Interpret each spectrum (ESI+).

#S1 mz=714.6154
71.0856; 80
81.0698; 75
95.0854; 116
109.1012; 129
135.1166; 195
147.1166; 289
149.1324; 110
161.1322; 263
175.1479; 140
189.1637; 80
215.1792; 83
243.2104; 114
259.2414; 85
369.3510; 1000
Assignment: Level 3: CE 22:6 | C49H76O2 | [M+NH4]+. Double-bond position and branching are not determined. It comes off at 1476 s. CE 27.5.
Peak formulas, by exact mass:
  71.0856 C5H11+
  81.0698 C6H9+
  95.0854 C7H11+
  109.1012 C8H13+
  135.1166 C10H15+
  147.1166 C11H15+
  149.1324 C11H17+
  161.1322 C12H17+
  175.1479 C13H19+
  189.1637 C14H21+
  215.1792 C16H23+
  243.2104 C18H27+
  259.2414 C19H31+
  369.3510 C27H45+

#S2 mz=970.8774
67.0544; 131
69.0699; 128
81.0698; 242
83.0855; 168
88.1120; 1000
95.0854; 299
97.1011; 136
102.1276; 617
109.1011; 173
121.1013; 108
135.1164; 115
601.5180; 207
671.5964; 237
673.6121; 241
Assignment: The ion is C62H116NO6+. Class: Glycerolipids. (p = 1.00). It comes off at 1500 s. CE 27.5.
Peak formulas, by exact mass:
  67.0544 C5H7+
  69.0699 C5H9+
  81.0698 C6H9+
  83.0855 C6H11+
  95.0854 C7H11+
  97.1011 C7H13+
  109.1011 C8H13+
  121.1013 C9H13+
  135.1164 C10H15+
  601.5180 C39H69O4+
  671.5964 C44H79O4+
  673.6121 C44H81O4+

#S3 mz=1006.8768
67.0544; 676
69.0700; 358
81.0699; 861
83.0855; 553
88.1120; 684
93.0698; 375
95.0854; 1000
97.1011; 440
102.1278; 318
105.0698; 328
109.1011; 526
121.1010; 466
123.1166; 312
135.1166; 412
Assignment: The ion is C65H116NO6+. (p = 0.99). It comes off at 1481 s. CE 27.5.
Peak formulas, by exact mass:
  67.0544 C5H7+
  69.0700 C5H9+
  81.0699 C6H9+
  83.0855 C6H11+
  93.0698 C7H9+
  95.0854 C7H11+
  97.1011 C7H13+
  105.0698 C8H9+
  109.1011 C8H13+
  121.1010 C9H13+
  123.1166 C9H15+
  135.1166 C10H15+

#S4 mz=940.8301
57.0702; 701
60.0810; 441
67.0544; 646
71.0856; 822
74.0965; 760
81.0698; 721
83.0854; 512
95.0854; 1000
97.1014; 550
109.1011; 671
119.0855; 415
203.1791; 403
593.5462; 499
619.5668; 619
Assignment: The ion is C60H110NO6+. Class: Glycerolipids. (p = 0.99). It comes off at 1484 s. CE 27.5.
Peak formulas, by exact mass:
  57.0702 C4H9+
  67.0544 C5H7+
  71.0856 C5H11+
  81.0698 C6H9+
  83.0854 C6H11+
  95.0854 C7H11+
  97.1014 C7H13+
  109.1011 C8H13+
  119.0855 C9H11+
  203.1791 C15H23+
  619.5668 C40H75O4+

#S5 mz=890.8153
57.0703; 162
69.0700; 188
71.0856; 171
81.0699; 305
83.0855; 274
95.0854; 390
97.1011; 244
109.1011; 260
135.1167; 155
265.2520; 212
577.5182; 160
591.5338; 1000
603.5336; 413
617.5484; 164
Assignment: Lipid: TG 53:2 (C56H104O6, [M+NH4]+). It comes off at 1479 s. CE 27.5.
Peak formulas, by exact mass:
  57.0703 C4H9+
  69.0700 C5H9+
  71.0856 C5H11+
  81.0699 C6H9+
  83.0855 C6H11+
  95.0854 C7H11+
  97.1011 C7H13+
  109.1011 C8H13+
  135.1167 C10H15+
  265.2520 C18H33O+
  577.5182 C37H69O4+
  591.5338 C38H71O4+
  603.5336 C39H71O4+
  617.5484 C40H73O4+

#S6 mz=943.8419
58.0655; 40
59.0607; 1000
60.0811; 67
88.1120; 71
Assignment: The ion is C59H111N2O6+. Another ion of the same compound would help confirm this. (p = 0.98). It comes off at 1476 s. CE 27.5.
Peak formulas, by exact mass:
  58.0655 C3H8N+
  59.0607 C2H7N2+
  60.0811 C3H10N+
  88.1120 C5H14N+

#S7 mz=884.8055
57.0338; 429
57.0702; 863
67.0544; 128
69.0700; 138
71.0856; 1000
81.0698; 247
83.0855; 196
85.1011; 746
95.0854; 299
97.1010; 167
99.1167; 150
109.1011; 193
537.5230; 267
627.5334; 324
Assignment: The ion is C57H106NO5+. Another ion of the same compound would help confirm this. (p = 0.93). It comes off at 1489 s. CE 27.5.
Peak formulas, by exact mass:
  57.0338 C3H5O+
  57.0702 C4H9+
  67.0544 C5H7+
  69.0700 C5H9+
  71.0856 C5H11+
  81.0698 C6H9+
  83.0855 C6H11+
  85.1011 C6H13+
  95.0854 C7H11+
  97.1010 C7H13+
  99.1167 C7H15+
  109.1011 C8H13+
  537.5230 C35H69O3+
  627.5334 C41H71O4+

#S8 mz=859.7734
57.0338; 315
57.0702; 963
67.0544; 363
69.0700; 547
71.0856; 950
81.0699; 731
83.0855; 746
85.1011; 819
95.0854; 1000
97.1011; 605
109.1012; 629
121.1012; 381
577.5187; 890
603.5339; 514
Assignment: C55H103O6+; most likely C55H102O6 as [M+H]+. No structure assigned. Class: Glycerolipids. (p = 0.95). It comes off at 1470 s. CE 27.5.
Peak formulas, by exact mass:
  57.0338 C3H5O+
  57.0702 C4H9+
  67.0544 C5H7+
  69.0700 C5H9+
  71.0856 C5H11+
  81.0699 C6H9+
  83.0855 C6H11+
  85.1011 C6H13+
  95.0854 C7H11+
  97.1011 C7H13+
  109.1012 C8H13+
  121.1012 C9H13+
  577.5187 C37H69O4+
  603.5339 C39H71O4+

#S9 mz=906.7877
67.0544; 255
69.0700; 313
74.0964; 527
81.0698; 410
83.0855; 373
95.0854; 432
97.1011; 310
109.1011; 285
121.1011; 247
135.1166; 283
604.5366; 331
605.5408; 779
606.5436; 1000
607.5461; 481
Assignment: The ion is C57H105NNaO5+. Another ion of the same compound would help confirm this. (p = 0.90). It comes off at 1468 s. CE 27.5.
Peak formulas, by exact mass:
  67.0544 C5H7+
  69.0700 C5H9+
  74.0964 C4H12N+
  81.0698 C6H9+
  83.0855 C6H11+
  95.0854 C7H11+
  97.1011 C7H13+
  109.1011 C8H13+
  121.1011 C9H13+
  135.1166 C10H15+

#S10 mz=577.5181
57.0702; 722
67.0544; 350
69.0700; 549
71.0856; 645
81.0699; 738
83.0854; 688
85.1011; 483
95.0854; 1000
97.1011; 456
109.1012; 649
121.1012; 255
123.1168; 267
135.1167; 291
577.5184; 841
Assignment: The ion is C37H69O4+. Class: Glycerolipids. (p = 1.00). It comes off at 1475 s. CE 27.5.
Peak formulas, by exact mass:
  57.0702 C4H9+
  67.0544 C5H7+
  69.0700 C5H9+
  71.0856 C5H11+
  81.0699 C6H9+
  83.0854 C6H11+
  85.1011 C6H13+
  95.0854 C7H11+
  97.1011 C7H13+
  109.1012 C8H13+
  121.1012 C9H13+
  123.1168 C9H15+
  135.1167 C10H15+
  577.5184 precursor

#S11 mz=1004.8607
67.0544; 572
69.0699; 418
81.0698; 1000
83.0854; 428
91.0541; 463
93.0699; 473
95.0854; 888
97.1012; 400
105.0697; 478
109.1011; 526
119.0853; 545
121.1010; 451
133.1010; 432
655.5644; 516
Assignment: The ion is C65H114NO6+. Class: Glycerolipids. (p = 0.98). It comes off at 1474 s. CE 27.5.
Peak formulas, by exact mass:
  67.0544 C5H7+
  69.0699 C5H9+
  81.0698 C6H9+
  83.0854 C6H11+
  91.0541 C7H7+
  93.0699 C7H9+
  95.0854 C7H11+
  97.1012 C7H13+
  105.0697 C8H9+
  109.1011 C8H13+
  119.0853 C9H11+
  121.1010 C9H13+
  133.1010 C10H13+
  655.5644 C43H75O4+

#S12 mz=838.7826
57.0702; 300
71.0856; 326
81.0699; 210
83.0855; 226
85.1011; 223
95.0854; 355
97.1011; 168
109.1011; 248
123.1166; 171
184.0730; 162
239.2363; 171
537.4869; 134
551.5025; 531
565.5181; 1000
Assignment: [M+NH4]+ of TG 49:0, C52H100O6 (rule-based lipid annotation). Sum composition; the individual chains are not resolved. It comes off at 1481 s. CE 27.5.
Peak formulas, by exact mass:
  57.0702 C4H9+
  71.0856 C5H11+
  81.0699 C6H9+
  83.0855 C6H11+
  85.1011 C6H13+
  95.0854 C7H11+
  97.1011 C7H13+
  109.1011 C8H13+
  123.1166 C9H15+
  239.2363 C16H31O+
  537.4869 C34H65O4+
  551.5025 C35H67O4+
  565.5181 C36H69O4+

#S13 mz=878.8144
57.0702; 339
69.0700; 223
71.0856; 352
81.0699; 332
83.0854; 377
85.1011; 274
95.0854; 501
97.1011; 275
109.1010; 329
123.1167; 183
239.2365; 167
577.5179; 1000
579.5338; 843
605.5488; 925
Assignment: Level 3: TG 52:1 | C55H104O6 | [M+NH4]+. Only the total of carbons and double bonds is known. It comes off at 1490 s. CE 27.5.
Peak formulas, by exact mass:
  57.0702 C4H9+
  69.0700 C5H9+
  71.0856 C5H11+
  81.0699 C6H9+
  83.0854 C6H11+
  85.1011 C6H13+
  95.0854 C7H11+
  97.1011 C7H13+
  109.1010 C8H13+
  123.1167 C9H15+
  239.2365 C16H31O+
  577.5179 C37H69O4+
  579.5338 C37H71O4+
  605.5488 C39H73O4+

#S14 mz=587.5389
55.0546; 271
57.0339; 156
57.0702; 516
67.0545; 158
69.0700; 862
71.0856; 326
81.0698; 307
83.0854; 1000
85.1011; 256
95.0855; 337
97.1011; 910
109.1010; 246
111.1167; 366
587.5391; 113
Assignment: Tentative composition C39H71O3+. Another ion of the same compound would help confirm this. (p = 0.68). It comes off at 1489 s. CE 27.5.
Peak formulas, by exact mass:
  55.0546 C4H7+
  57.0339 C3H5O+
  57.0702 C4H9+
  67.0545 C5H7+
  69.0700 C5H9+
  71.0856 C5H11+
  81.0698 C6H9+
  83.0854 C6H11+
  85.1011 C6H13+
  95.0855 C7H11+
  97.1011 C7H13+
  109.1010 C8H13+
  111.1167 C8H15+
  587.5391 precursor

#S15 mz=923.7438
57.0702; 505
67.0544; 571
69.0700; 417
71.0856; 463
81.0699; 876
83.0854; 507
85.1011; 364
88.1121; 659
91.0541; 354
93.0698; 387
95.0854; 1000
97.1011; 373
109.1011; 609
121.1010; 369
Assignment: Tentative composition C57H104KO6+. It comes off at 1467 s. CE 27.5.
Peak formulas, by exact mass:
  57.0702 C4H9+
  67.0544 C5H7+
  69.0700 C5H9+
  71.0856 C5H11+
  81.0699 C6H9+
  83.0854 C6H11+
  85.1011 C6H13+
  91.0541 C7H7+
  93.0698 C7H9+
  95.0854 C7H11+
  97.1011 C7H13+
  109.1011 C8H13+
  121.1010 C9H13+

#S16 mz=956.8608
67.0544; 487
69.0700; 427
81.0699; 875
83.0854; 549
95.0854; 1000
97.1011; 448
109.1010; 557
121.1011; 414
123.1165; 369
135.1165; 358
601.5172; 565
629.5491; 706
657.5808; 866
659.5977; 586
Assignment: Lipid: TG 58:4 (C61H110O6, [M+NH4]+). It comes off at 1491 s. CE 27.5.
Peak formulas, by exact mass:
  67.0544 C5H7+
  69.0700 C5H9+
  81.0699 C6H9+
  83.0854 C6H11+
  95.0854 C7H11+
  97.1011 C7H13+
  109.1010 C8H13+
  121.1011 C9H13+
  123.1165 C9H15+
  135.1165 C10H15+
  601.5172 C39H69O4+
  629.5491 C41H73O4+
  657.5808 C43H77O4+
  659.5977 C43H79O4+

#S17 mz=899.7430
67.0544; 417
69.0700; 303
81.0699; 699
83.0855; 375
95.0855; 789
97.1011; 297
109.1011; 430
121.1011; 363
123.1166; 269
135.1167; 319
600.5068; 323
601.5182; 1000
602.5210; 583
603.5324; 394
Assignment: Tentative composition C55H104KO6+. It comes off at 1494 s. CE 27.5.
Peak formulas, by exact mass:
  67.0544 C5H7+
  69.0700 C5H9+
  81.0699 C6H9+
  83.0855 C6H11+
  95.0855 C7H11+
  97.1011 C7H13+
  109.1011 C8H13+
  121.1011 C9H13+
  123.1166 C9H15+
  135.1167 C10H15+
  601.5182 C39H69O4+
  603.5324 C39H71O4+

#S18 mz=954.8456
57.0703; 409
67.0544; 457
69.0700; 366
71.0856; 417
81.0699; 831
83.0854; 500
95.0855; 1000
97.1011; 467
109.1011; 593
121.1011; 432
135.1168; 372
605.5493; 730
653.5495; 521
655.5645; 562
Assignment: triacylglycerol; TG 58:5; C61H108O6; [M+NH4]+. It comes off at 1480 s. CE 27.5.
Peak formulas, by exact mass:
  57.0703 C4H9+
  67.0544 C5H7+
  69.0700 C5H9+
  71.0856 C5H11+
  81.0699 C6H9+
  83.0854 C6H11+
  95.0855 C7H11+
  97.1011 C7H13+
  109.1011 C8H13+
  121.1011 C9H13+
  135.1168 C10H15+
  605.5493 C39H73O4+
  653.5495 C43H73O4+
  655.5645 C43H75O4+

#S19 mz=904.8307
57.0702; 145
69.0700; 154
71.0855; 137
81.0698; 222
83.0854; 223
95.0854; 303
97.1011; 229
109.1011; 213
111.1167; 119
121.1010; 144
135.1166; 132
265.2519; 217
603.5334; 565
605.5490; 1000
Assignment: Lipid: TG 54:2 (C57H106O6, [M+NH4]+). Only the total of carbons and double bonds is known. It comes off at 1490 s. CE 27.5.
Peak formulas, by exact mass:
  57.0702 C4H9+
  69.0700 C5H9+
  71.0855 C5H11+
  81.0698 C6H9+
  83.0854 C6H11+
  95.0854 C7H11+
  97.1011 C7H13+
  109.1011 C8H13+
  111.1167 C8H15+
  121.1010 C9H13+
  135.1166 C10H15+
  265.2519 C18H33O+
  603.5334 C39H71O4+
  605.5490 C39H73O4+

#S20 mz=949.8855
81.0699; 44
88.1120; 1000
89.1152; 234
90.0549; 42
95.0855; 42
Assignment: The ion is C59H117N2O6+. Another ion of the same compound would help confirm this. (p = 0.93). It comes off at 1471 s. CE 27.5.
Peak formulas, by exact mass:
  81.0699 C6H9+
  88.1120 C5H14N+
  90.0549 C3H8NO2+
  95.0855 C7H11+

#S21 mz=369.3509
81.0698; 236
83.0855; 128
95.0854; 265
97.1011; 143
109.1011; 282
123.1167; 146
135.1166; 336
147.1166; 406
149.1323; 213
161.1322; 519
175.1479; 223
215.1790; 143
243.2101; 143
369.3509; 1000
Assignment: The ion is C27H45+. Class: Steroids and steroid derivatives. (p = 1.00). It comes off at 1488 s. CE 27.5.
Peak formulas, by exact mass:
  81.0698 C6H9+
  83.0855 C6H11+
  95.0854 C7H11+
  97.1011 C7H13+
  109.1011 C8H13+
  123.1167 C9H15+
  135.1166 C10H15+
  147.1166 C11H15+
  149.1323 C11H17+
  161.1322 C12H17+
  175.1479 C13H19+
  215.1790 C16H23+
  243.2101 C18H27+
  369.3509 precursor

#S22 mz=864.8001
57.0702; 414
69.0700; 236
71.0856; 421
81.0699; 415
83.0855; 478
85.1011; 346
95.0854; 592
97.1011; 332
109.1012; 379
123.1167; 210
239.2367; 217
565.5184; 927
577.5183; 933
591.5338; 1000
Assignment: triacylglycerol; TG 51:1; C54H102O6; [M+NH4]+. It comes off at 1485 s. CE 27.5.
Peak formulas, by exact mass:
  57.0702 C4H9+
  69.0700 C5H9+
  71.0856 C5H11+
  81.0699 C6H9+
  83.0855 C6H11+
  85.1011 C6H13+
  95.0854 C7H11+
  97.1011 C7H13+
  109.1012 C8H13+
  123.1167 C9H15+
  239.2367 C16H31O+
  565.5184 C36H69O4+
  577.5183 C37H69O4+
  591.5338 C38H71O4+

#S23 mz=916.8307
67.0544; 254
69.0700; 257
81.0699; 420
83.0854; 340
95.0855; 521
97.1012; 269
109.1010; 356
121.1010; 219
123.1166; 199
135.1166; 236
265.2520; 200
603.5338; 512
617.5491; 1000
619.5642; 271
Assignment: triacylglycerol; TG 55:3; C58H106O6; [M+NH4]+. It comes off at 1483 s. CE 27.5.
Peak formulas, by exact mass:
  67.0544 C5H7+
  69.0700 C5H9+
  81.0699 C6H9+
  83.0854 C6H11+
  95.0855 C7H11+
  97.1012 C7H13+
  109.1010 C8H13+
  121.1010 C9H13+
  123.1166 C9H15+
  135.1166 C10H15+
  265.2520 C18H33O+
  603.5338 C39H71O4+
  617.5491 C40H73O4+
  619.5642 C40H75O4+

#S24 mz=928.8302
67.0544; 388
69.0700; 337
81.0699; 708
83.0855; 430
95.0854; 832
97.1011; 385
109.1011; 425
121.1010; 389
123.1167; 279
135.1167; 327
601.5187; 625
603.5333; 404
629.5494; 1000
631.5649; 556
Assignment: [M+NH4]+ of TG 56:4, C59H106O6 (rule-based lipid annotation). Only the total of carbons and double bonds is known. It comes off at 1473 s. CE 27.5.
Peak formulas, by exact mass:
  67.0544 C5H7+
  69.0700 C5H9+
  81.0699 C6H9+
  83.0855 C6H11+
  95.0854 C7H11+
  97.1011 C7H13+
  109.1011 C8H13+
  121.1010 C9H13+
  123.1167 C9H15+
  135.1167 C10H15+
  601.5187 C39H69O4+
  603.5333 C39H71O4+
  629.5494 C41H73O4+
  631.5649 C41H75O4+

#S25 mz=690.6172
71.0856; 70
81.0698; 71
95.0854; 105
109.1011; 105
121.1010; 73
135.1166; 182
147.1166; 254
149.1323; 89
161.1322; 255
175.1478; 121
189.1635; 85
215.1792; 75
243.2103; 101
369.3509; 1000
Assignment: Level 3: CE 20:4 | C47H76O2 | [M+NH4]+. Double-bond position and branching are not determined. It comes off at 1486 s. CE 27.5.
Peak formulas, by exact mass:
  71.0856 C5H11+
  81.0698 C6H9+
  95.0854 C7H11+
  109.1011 C8H13+
  121.1010 C9H13+
  135.1166 C10H15+
  147.1166 C11H15+
  149.1323 C11H17+
  161.1322 C12H17+
  175.1478 C13H19+
  189.1635 C14H21+
  215.1792 C16H23+
  243.2103 C18H27+
  369.3509 C27H45+

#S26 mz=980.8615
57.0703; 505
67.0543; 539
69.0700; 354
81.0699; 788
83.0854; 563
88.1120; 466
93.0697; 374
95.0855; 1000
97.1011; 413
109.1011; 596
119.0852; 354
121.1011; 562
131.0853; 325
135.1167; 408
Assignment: The ion is C63H114NO6+. Class: Glycerolipids. (p = 0.93). It comes off at 1488 s. CE 27.5.
Peak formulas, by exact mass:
  57.0703 C4H9+
  67.0543 C5H7+
  69.0700 C5H9+
  81.0699 C6H9+
  83.0854 C6H11+
  93.0697 C7H9+
  95.0855 C7H11+
  97.1011 C7H13+
  109.1011 C8H13+
  119.0852 C9H11+
  121.1011 C9H13+
  131.0853 C10H11+
  135.1167 C10H15+

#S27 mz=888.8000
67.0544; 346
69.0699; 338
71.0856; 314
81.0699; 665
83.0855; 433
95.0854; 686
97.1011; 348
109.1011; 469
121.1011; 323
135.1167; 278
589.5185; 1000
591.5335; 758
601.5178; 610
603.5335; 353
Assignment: Level 3: TG 53:3 | C56H102O6 | [M+NH4]+. It comes off at 1468 s. CE 27.5.
Peak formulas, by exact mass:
  67.0544 C5H7+
  69.0699 C5H9+
  71.0856 C5H11+
  81.0699 C6H9+
  83.0855 C6H11+
  95.0854 C7H11+
  97.1011 C7H13+
  109.1011 C8H13+
  121.1011 C9H13+
  135.1167 C10H15+
  589.5185 C38H69O4+
  591.5335 C38H71O4+
  601.5178 C39H69O4+
  603.5335 C39H71O4+

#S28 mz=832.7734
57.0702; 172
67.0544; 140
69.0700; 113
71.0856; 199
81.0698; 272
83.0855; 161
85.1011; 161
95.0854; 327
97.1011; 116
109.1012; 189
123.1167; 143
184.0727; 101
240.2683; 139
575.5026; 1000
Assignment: Tentative composition C53H102NO5+. It comes off at 1483 s. CE 27.5.
Peak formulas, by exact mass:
  57.0702 C4H9+
  67.0544 C5H7+
  69.0700 C5H9+
  71.0856 C5H11+
  81.0698 C6H9+
  83.0855 C6H11+
  85.1011 C6H13+
  95.0854 C7H11+
  97.1011 C7H13+
  109.1012 C8H13+
  123.1167 C9H15+
  240.2683 C16H34N+
  575.5026 C37H67O4+

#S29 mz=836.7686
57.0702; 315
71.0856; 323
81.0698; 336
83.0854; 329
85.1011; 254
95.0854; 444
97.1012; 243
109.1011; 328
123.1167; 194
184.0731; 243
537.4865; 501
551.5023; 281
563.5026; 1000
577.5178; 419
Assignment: [M+NH4]+ of TG 49:1, C52H98O6 (rule-based lipid annotation). Only the total of carbons and double bonds is known. It comes off at 1469 s. CE 27.5.
Peak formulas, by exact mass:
  57.0702 C4H9+
  71.0856 C5H11+
  81.0698 C6H9+
  83.0854 C6H11+
  85.1011 C6H13+
  95.0854 C7H11+
  97.1012 C7H13+
  109.1011 C8H13+
  123.1167 C9H15+
  537.4865 C34H65O4+
  551.5023 C35H67O4+
  563.5026 C36H67O4+
  577.5178 C37H69O4+

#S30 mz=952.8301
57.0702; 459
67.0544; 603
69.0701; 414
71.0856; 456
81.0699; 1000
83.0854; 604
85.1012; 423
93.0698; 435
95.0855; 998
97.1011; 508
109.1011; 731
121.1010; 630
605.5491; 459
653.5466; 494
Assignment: [M+NH4]+ of TG 58:6, C61H106O6 (rule-based lipid annotation). Only the total of carbons and double bonds is known. It comes off at 1469 s. CE 27.5.
Peak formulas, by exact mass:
  57.0702 C4H9+
  67.0544 C5H7+
  69.0701 C5H9+
  71.0856 C5H11+
  81.0699 C6H9+
  83.0854 C6H11+
  85.1012 C6H13+
  93.0698 C7H9+
  95.0855 C7H11+
  97.1011 C7H13+
  109.1011 C8H13+
  121.1010 C9H13+
  605.5491 C39H73O4+

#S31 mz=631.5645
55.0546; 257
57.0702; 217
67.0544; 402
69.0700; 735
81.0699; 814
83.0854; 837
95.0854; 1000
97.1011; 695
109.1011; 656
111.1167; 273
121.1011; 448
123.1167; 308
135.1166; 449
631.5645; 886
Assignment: The ion is C41H75O4+. Class: Glycerolipids. (p = 0.99). It comes off at 1489 s. CE 27.5.
Peak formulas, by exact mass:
  55.0546 C4H7+
  57.0702 C4H9+
  67.0544 C5H7+
  69.0700 C5H9+
  81.0699 C6H9+
  83.0854 C6H11+
  95.0854 C7H11+
  97.1011 C7H13+
  109.1011 C8H13+
  111.1167 C8H15+
  121.1011 C9H13+
  123.1167 C9H15+
  135.1166 C10H15+
  631.5645 precursor

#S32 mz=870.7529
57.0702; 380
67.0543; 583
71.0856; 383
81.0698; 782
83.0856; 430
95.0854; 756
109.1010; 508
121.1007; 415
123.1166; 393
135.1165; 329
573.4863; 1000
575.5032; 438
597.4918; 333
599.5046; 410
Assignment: C55H100NO6+; most likely C55H96O6 as [M+NH4]+. No structure assigned. Class: Glycerolipids. (p = 0.97). It comes off at 1479 s. CE 27.5.
Peak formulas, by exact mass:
  57.0702 C4H9+
  67.0543 C5H7+
  71.0856 C5H11+
  81.0698 C6H9+
  83.0856 C6H11+
  95.0854 C7H11+
  109.1010 C8H13+
  121.1007 C9H13+
  123.1166 C9H15+
  135.1165 C10H15+
  573.4863 C37H65O4+
  575.5032 C37H67O4+
  599.5046 C39H67O4+

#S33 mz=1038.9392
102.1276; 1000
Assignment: Not annotated. It comes off at 1482 s. CE 27.5.

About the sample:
Acquired on: Thermo Q Exactive Orbitrap
Sample metadata: run type: pooled QC; method: positive mode; treatment: High Fat Diet; chromatography: Reversed phase; Imtakt Cadenza CD-C18 (150 x 2.1mm, 3um); genotype: CHCHD10 S55L Het
Project: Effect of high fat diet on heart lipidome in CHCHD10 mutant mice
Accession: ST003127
